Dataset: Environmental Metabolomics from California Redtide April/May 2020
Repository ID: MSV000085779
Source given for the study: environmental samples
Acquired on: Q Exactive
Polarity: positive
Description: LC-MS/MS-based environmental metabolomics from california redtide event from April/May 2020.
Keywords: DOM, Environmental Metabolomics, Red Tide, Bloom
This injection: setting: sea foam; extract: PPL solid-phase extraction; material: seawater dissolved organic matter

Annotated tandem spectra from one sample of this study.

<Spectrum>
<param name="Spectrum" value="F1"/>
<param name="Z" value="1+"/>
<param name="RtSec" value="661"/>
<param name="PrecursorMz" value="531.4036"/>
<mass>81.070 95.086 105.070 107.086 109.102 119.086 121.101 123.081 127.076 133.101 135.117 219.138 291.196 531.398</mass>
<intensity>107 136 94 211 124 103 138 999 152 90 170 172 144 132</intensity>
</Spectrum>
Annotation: Ion formula C33H55O5+; adduct and structure open. Confidence 0.99.
Fragment ions: m/z 291.196 C18H27O3+ | m/z 219.138 C14H19O2+ | m/z 135.117 C10H15+ | m/z 127.076 C7H11O2+ | m/z 119.086 C9H11+ | m/z 109.102 C8H13+ | m/z 107.086 C8H11+ | m/z 105.070 C8H9+ | m/z 95.086 C7H11+ | m/z 81.070 C6H9+

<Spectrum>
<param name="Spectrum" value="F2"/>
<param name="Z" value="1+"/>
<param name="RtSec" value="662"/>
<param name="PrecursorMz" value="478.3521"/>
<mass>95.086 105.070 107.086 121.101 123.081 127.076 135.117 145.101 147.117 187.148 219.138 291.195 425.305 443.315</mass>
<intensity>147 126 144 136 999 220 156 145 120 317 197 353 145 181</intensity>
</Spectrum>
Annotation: Ion formula C28H48NO5+; adduct and structure open. Confidence 0.98.
Fragment ions: m/z 443.315 C28H43O4+ (loss of H2O + NH3) | m/z 425.305 C28H41O3+ (loss of 2 H2O + NH3) | m/z 291.195 C18H27O3+ | m/z 219.138 C14H19O2+ | m/z 187.148 C14H19+ | m/z 135.117 C10H15+ | m/z 127.076 C7H11O2+ | m/z 107.086 C8H11+ | m/z 105.070 C8H9+ | m/z 95.086 C7H11+

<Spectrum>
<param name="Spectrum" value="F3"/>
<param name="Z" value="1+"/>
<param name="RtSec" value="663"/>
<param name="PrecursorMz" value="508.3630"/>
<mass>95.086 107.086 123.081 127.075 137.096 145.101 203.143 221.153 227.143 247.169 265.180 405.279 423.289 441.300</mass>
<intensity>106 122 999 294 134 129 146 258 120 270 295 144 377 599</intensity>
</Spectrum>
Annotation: Ion formula C29H50NO6+; adduct and structure open. Confidence 0.94.
Fragment ions: m/z 441.300 C28H41O4+ (loss of CH9NO2) | m/z 423.289 C28H39O3+ (loss of CH11NO3) | m/z 405.279 C28H37O2+ | m/z 265.180 C16H25O3+ | m/z 247.169 C16H23O2+ | m/z 227.143 C16H19O+ | m/z 221.153 C14H21O2+ | m/z 203.143 C14H19O+ | m/z 137.096 C9H13O+ | m/z 127.075 C7H11O2+ | m/z 107.086 C8H11+ | m/z 95.086 C7H11+

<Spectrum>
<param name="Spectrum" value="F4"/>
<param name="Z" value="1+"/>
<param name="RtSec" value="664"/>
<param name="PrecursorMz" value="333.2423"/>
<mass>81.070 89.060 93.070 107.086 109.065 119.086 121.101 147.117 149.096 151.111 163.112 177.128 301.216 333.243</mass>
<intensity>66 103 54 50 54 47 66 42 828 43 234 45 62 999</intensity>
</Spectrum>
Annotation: Ion formula C21H33O3+; adduct and structure open. Confidence 1.00.
Fragment ions: m/z 333.243 precursor | m/z 301.216 C20H29O2+ (loss of CH4O) | m/z 177.128 C12H17O+ | m/z 163.112 C11H15O+ | m/z 151.111 C10H15O+ | m/z 149.096 C10H13O+ | m/z 119.086 C9H11+ | m/z 109.065 C7H9O+ | m/z 107.086 C8H11+ | m/z 93.070 C7H9+ | m/z 81.070 C6H9+

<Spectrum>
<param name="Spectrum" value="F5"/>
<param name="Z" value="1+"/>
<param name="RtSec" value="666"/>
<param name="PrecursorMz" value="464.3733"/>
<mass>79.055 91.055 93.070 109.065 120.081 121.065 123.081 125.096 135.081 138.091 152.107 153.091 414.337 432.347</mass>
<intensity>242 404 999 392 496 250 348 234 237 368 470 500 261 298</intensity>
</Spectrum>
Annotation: Ion formula C28H50NO4+; adduct and structure open. Confidence 0.96.
Fragment ions: m/z 432.347 C27H46NO3+ (loss of CH4O) | m/z 414.337 C27H44NO2+ (loss of CH6O2) | m/z 153.091 C9H13O2+ | m/z 152.107 C9H14NO+ | m/z 138.091 C8H12NO+ | m/z 135.081 C9H11O+ | m/z 125.096 C8H13O+ | m/z 121.065 C8H9O+ | m/z 120.081 C8H10N+ | m/z 109.065 C7H9O+ | m/z 93.070 C7H9+ | m/z 91.055 C7H7+ | m/z 79.055 C6H7+

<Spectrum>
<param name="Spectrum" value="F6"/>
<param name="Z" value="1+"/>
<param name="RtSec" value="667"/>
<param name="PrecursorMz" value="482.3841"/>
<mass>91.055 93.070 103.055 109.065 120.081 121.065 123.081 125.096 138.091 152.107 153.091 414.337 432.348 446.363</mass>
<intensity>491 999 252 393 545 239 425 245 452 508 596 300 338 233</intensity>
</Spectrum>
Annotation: C28H52NO5+; most likely C28H51NO5 as [M+H]+. No structure assigned. Confidence 0.73.
Fragment ions: m/z 446.363 C28H48NO3+ (loss of 2 H2O) | m/z 432.348 C27H46NO3+ (loss of CH6O2) | m/z 414.337 C27H44NO2+ (loss of CH8O3) | m/z 153.091 C9H13O2+ | m/z 152.107 C9H14NO+ | m/z 138.091 C8H12NO+ | m/z 125.096 C8H13O+ | m/z 121.065 C8H9O+ | m/z 120.081 C8H10N+ | m/z 109.065 C7H9O+ | m/z 103.055 C8H7+ | m/z 93.070 C7H9+ | m/z 91.055 C7H7+

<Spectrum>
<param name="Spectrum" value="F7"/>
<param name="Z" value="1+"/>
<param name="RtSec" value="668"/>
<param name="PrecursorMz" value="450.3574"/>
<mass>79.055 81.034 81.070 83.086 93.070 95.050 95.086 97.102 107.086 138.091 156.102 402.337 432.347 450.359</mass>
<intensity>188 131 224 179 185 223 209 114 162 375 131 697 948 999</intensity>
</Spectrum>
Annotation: Ion formula C27H48NO4+; adduct and structure open. Confidence 0.99.
Fragment ions: m/z 450.359 precursor | m/z 432.347 C27H46NO3+ (loss of H2O) | m/z 402.337 C26H44NO2+ (loss of CH4O2) | m/z 156.102 C8H14NO2+ | m/z 138.091 C8H12NO+ | m/z 107.086 C8H11+ | m/z 97.102 C7H13+ | m/z 95.086 C7H11+ | m/z 95.050 C6H7O+ | m/z 93.070 C7H9+ | m/z 83.086 C6H11+ | m/z 81.070 C6H9+ | m/z 81.034 C5H5O+ | m/z 79.055 C6H7+

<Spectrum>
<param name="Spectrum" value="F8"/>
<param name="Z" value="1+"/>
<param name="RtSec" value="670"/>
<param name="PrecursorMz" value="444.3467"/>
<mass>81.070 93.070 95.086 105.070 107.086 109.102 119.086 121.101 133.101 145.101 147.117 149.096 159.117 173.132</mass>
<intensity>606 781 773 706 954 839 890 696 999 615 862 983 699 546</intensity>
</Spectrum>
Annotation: C28H46NO3+; most likely C28H42O3 as [M+NH4]+. No structure assigned. Confidence 0.94.
Fragment ions: m/z 173.132 C13H17+ | m/z 159.117 C12H15+ | m/z 149.096 C10H13O+ | m/z 119.086 C9H11+ | m/z 109.102 C8H13+ | m/z 107.086 C8H11+ | m/z 105.070 C8H9+ | m/z 95.086 C7H11+ | m/z 93.070 C7H9+ | m/z 81.070 C6H9+

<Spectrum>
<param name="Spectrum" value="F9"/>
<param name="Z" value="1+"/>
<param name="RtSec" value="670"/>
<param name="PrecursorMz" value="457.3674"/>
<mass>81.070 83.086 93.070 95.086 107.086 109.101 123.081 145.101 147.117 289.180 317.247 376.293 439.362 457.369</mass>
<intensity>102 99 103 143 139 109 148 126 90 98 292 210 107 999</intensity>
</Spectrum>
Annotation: Ion formula C30H49O3+; adduct and structure open. Confidence 1.00.
Fragment ions: m/z 457.369 precursor | m/z 317.247 C21H33O2+ | m/z 289.180 C18H25O3+ | m/z 109.101 C8H13+ | m/z 107.086 C8H11+ | m/z 95.086 C7H11+ | m/z 93.070 C7H9+ | m/z 83.086 C6H11+ | m/z 81.070 C6H9+

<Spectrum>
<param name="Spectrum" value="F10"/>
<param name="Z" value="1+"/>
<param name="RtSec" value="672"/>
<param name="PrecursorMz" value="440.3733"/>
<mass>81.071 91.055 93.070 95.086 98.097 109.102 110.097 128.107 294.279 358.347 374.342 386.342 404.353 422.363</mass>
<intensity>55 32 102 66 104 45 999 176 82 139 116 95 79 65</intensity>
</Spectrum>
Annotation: Ion formula C26H50NO4+; adduct and structure open. Confidence 0.99.
Fragment ions: m/z 422.363 C26H48NO3+ (loss of H2O) | m/z 404.353 C26H46NO2+ (loss of 2 H2O) | m/z 386.342 C26H44NO+ (loss of 3 H2O) | m/z 374.342 C25H44NO+ (loss of CH6O3) | m/z 358.347 C25H44N+ (loss of CH6O4) | m/z 294.279 C19H36NO+ | m/z 128.107 C7H14NO+ | m/z 110.097 C7H12N+ | m/z 109.102 C8H13+ | m/z 98.097 C6H12N+ | m/z 95.086 C7H11+ | m/z 93.070 C7H9+ | m/z 81.071 C6H9+

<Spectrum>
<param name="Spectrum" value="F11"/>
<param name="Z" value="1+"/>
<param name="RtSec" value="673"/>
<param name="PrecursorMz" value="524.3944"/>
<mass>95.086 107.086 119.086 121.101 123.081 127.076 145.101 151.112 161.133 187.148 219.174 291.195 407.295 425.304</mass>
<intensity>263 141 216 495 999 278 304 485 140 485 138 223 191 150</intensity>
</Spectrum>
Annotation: Ion formula C30H54NO6+; adduct and structure open. Confidence 0.94.
Fragment ions: m/z 425.304 C28H41O3+ (loss of C2H13NO3) | m/z 407.295 C28H39O2+ | m/z 291.195 C18H27O3+ | m/z 219.174 C15H23O+ | m/z 187.148 C14H19+ | m/z 161.133 C12H17+ | m/z 151.112 C10H15O+ | m/z 127.076 C7H11O2+ | m/z 119.086 C9H11+ | m/z 107.086 C8H11+ | m/z 95.086 C7H11+

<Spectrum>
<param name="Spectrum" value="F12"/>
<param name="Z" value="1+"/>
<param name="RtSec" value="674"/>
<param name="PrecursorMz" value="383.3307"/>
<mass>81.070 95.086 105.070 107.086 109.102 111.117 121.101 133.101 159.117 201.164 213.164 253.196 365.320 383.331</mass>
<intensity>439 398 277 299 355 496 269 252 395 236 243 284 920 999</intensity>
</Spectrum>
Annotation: Ion formula C27H43O+; adduct and structure open. Class: Steroids and steroid derivatives. Confidence 1.00.
Fragment ions: m/z 383.331 precursor | m/z 365.320 C27H41+ (loss of H2O) | m/z 253.196 C19H25+ | m/z 213.164 C16H21+ | m/z 201.164 C15H21+ | m/z 159.117 C12H15+ | m/z 111.117 C8H15+ | m/z 109.102 C8H13+ | m/z 107.086 C8H11+ | m/z 105.070 C8H9+ | m/z 95.086 C7H11+ | m/z 81.070 C6H9+
Ranked candidates: 7-dehydrodesmosterol, CC(C)=CCCC(C)C1CCC2C3=CC=C4CC(O)CCC4(C)C3CCC21C as [M+H]+: 0.10 | 7alpha,25-dihydroxycholesterol, CC(CCCC(C)(C)O)C1CCC2C3C(O)C=C4CC(O)CCC4(C)C3CCC12C as [M+H-2H2O]+: 0.06 | other: 0.84
